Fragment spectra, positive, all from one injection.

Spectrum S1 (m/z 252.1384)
strong (>30%): 131.0491 [C9H7O+ loss of C8H11N]
medium (5-30%): 105.0699 [C8H9+ loss of C9H9NO] 252.1384 [precursor] 103.0542 [C8H7+ loss of C9H11NO]
Annotation: The ion is C17H18NO+. Likely class: Cinnamic acids and derivatives. Retention 7.9 min.

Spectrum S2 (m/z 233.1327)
strong (>30%): 129.0699 [C10H9+ loss of C8H8] 233.1329 [precursor] 91.0543 [C7H7+ loss of C11H10]
medium (5-30%): 155.0855 [C12H11+ loss of C6H6] 117.0699 [C9H9+ loss of C9H8] 205.1014 [C16H13+ loss of C2H4] 105.0699 [C8H9+ loss of C10H8] 187.1483
weak (<5%): 173.1331 191.0857 [C15H11+ loss of C3H6]
Annotation: The ion is C18H17+. Retention 8.0 min.

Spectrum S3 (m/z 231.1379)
strong (>30%): 231.1381 [precursor]
medium (5-30%): 145.1011 [C11H13+ loss of C4H6O2] 213.1273 [C15H17O+ loss of H2O] 187.1478 [C14H19+ loss of CO2] 161.0601 [C10H9O2+ loss of C5H10] 131.0855 [C10H11+ loss of C5H8O2] 117.0699 [C9H9+ loss of C6H10O2] 187.1123 [C13H15O+ loss of C2H4O] 129.1389 185.1326 [C14H17+ loss of CH2O2]
Annotation: The ion is C15H19O2+. Retention 8.1 min.

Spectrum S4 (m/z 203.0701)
strong (>30%): 203.0702 [precursor] 175.0390 [C10H7O3+ loss of C2H4]
medium (5-30%): 175.1481
weak (<5%): 147.0440 [C9H7O2+ loss of C3H4O] 133.1011 119.0855 [C9H11+ loss of C3O3] 147.1168 91.0542 105.0698 147.0804
Annotation: Likely formula C12H10O3 ([M+H]+, ion C12H11O3+). Likely class: Coumarins and derivatives. Retention 8.1 min.
Candidates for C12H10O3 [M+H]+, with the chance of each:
- 0.34 7-hydroxy-8-prop-2-enylchromen-2-one, C=CCc1c(O)ccc2ccc(=O)oc12
- 0.07 8-methyl-8,9-dihydrofuro[2,3-h]chromen-2-one, CC1Cc2c(ccc3ccc(=O)oc23)O1
- 0.05 6-hydroxy-5-prop-2-enylchromen-4-one, C=CCc1c(O)ccc2occc(=O)c12
- 0.04 6-hydroxy-5-prop-2-enylchromen-2-one, C=CCc1c(O)ccc2oc(=O)ccc12
- 0.04 7-allyloxycoumarin, C=CCOc1ccc2ccc(=O)oc2c1
- 0.46 something else

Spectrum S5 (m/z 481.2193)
strong (>30%): 481.2193 [precursor] 421.2001
medium (5-30%): 319.1881 [C17H28NaO4+ loss of C9H6O3] 185.0210 [C9H6NaO3+] 259.1667 [C15H24NaO2+] 174.1759
Annotation: Likely formula C26H34O7 ([M+Na]+, ion C26H34NaO7+). Retention 8.1 min.

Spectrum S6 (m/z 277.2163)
strong (>30%): 277.2162 [precursor] 217.1955 [C16H25+ loss of C2H4O2]
medium (5-30%): 93.0698 [C7H9+ loss of C11H20O2] 147.1172 [C11H15+ loss of C7H14O2] 133.1011 [C10H13+ loss of C8H16O2] 121.1012 [C9H13+ loss of C9H16O2] 81.0701 [C6H9+ loss of C12H20O2] 207.1375 [C13H19O2+ loss of C5H10] 107.0854 [C8H11+ loss of C10H18O2] 119.0856 [C9H11+ loss of C9H18O2]
Annotation: The ion is C18H29O2+. Retention 8.2 min.

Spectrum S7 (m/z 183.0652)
strong (>30%): 123.0441 [C7H7O2+ loss of C2H4O2] 95.0492 [C6H7O+ loss of C3H4O3] 155.0703 [C8H11O3+ loss of CO]
medium (5-30%): 140.0468 [C7H8O3+•] 183.0653 [precursor]
weak (<5%): 128.0123 137.0178 53.0391 [C4H5+ loss of C5H6O4] 105.0449 67.0546 [C5H7+ loss of C4H4O4]
Annotation: [M+H]+, C9H10O4, COc1cc(C=O)cc(OC)c1O, Syringaldehyde [level 2]. Class: Benzenoids > Phenols. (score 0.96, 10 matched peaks). Retention 8.3 min.

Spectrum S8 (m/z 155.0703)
strong (>30%): 95.0492 [C6H7O+ loss of C2H4O2] 123.0440 [C7H7O2+ loss of CH4O]
medium (5-30%): 140.0467 [C7H8O3+•] 155.0703 [precursor] 113.9637 105.0448
weak (<5%): 131.9742 67.0546 [C5H7+ loss of C3H4O3] 72.9374 53.0391
Annotation: The ion is C8H11O3+. Possibly formed in the source. Retention 8.3 min.

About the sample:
MS platform: Q Exactive
Run type: standard
Material: NIH natural products library pooled plates 8, 10, 18, 20, 28
Method: ddMS2 collision energy 10 eV with in-source fragmentation
Study: IIN - Benchmarking dataset - NIH Natural Products - Dilutions and in-source fragmentation experiments
